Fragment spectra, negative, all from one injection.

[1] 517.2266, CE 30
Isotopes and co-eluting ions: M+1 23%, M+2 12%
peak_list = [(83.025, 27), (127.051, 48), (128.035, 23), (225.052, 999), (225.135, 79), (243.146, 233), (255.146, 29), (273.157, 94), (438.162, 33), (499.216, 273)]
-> Ion C20H33N6O10-, likely [M-H]- of C20H34N6O10; structure open. It comes off at 176 s.

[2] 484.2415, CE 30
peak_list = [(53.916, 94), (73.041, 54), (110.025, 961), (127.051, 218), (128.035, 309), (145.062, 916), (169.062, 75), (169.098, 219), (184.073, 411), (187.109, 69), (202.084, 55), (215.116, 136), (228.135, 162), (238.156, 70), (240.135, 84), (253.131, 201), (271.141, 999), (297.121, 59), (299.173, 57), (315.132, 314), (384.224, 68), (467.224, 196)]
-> Ion C21H34N5O8-, likely [M-H]- of C21H35N5O8; structure open. It comes off at 175 s.

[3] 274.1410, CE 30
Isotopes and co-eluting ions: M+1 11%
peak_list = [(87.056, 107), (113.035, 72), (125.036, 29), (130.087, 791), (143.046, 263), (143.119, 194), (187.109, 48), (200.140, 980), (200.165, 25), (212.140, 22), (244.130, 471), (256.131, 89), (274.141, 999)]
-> Composition C11H20N3O5-; not identified further. Likely class: Carboxylic acids and derivatives. It comes off at 176 s.

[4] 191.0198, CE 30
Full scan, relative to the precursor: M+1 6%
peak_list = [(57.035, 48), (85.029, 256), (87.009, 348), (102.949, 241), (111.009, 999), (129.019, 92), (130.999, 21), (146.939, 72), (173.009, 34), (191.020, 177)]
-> Neutral formula C6H8O7 ([M-H]-); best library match Citric acid, SMILES O=C(O)CC(O)(CC(=O)O)C(=O)O. Compound class: Organic acids and derivatives > Carboxylic acids and derivatives. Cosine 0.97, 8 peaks. It comes off at 175 s.

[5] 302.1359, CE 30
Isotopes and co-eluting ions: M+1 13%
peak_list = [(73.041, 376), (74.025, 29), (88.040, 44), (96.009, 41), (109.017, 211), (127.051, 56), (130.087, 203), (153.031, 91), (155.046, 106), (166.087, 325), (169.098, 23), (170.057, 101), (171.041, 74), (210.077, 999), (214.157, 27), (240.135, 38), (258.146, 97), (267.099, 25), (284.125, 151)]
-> Ion C12H20N3O6-, likely [M-H]- of C12H21N3O6; structure open. It comes off at 175 s.
Chance of each structure for C12H21N3O6 [M-H]-: Gly-Asp-Ile, CCC(C)C(NC(=O)C(CC(=O)O)NC(=O)CN)C(=O)O: 0.16; Gly-Asp-Leu, CC(C)CC(NC(=O)C(CC(=O)O)NC(=O)CN)C(=O)O: 0.11; none of these: 0.73

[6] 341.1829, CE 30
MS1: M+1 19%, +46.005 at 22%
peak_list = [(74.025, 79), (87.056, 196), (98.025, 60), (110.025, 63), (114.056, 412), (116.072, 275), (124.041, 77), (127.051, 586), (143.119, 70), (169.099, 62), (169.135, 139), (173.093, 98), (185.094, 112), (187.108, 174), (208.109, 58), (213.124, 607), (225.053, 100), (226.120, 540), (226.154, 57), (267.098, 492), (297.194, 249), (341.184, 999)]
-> Ion C15H25N4O5-, likely [M-H]- of C15H26N4O5; structure open. It comes off at 176 s.

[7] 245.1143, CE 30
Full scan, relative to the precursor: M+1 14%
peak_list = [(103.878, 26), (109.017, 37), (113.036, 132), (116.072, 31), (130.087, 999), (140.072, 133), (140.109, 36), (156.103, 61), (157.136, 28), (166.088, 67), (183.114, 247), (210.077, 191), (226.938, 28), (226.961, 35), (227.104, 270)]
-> Ion C10H17N2O5-, likely [M-H]- of C10H18N2O5; structure open. Likely class: Carboxylic acids and derivatives. It comes off at 174 s.
Chance of each structure for C10H18N2O5 [M-H]-: aspartylleucine, CC(C)CC(NC(=O)C(N)CC(=O)O)C(=O)O: 0.16; Asp-Ile, CCC(C)C(NC(=O)C(N)CC(=O)O)C(=O)O: 0.14; none of these: 0.70

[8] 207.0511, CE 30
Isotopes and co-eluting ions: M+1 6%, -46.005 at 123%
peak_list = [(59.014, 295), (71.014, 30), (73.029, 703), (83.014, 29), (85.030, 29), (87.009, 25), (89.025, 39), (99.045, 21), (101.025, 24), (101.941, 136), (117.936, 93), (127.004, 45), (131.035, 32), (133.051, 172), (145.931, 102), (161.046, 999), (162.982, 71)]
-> Composition C7H11O7-; not identified further. It comes off at 174 s.

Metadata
Species: Lacticaseibacillus casei
Acquired on: Thermo Orbitrap Exploris 120
Time: 2 hours
Method: negative ion mode, reversed phase
Dose: 1.5 mM
Genotype: wild type
Material: bacterial cells
Medium: MRS
Treatment: hydrogen peroxide oxidative stress
Study: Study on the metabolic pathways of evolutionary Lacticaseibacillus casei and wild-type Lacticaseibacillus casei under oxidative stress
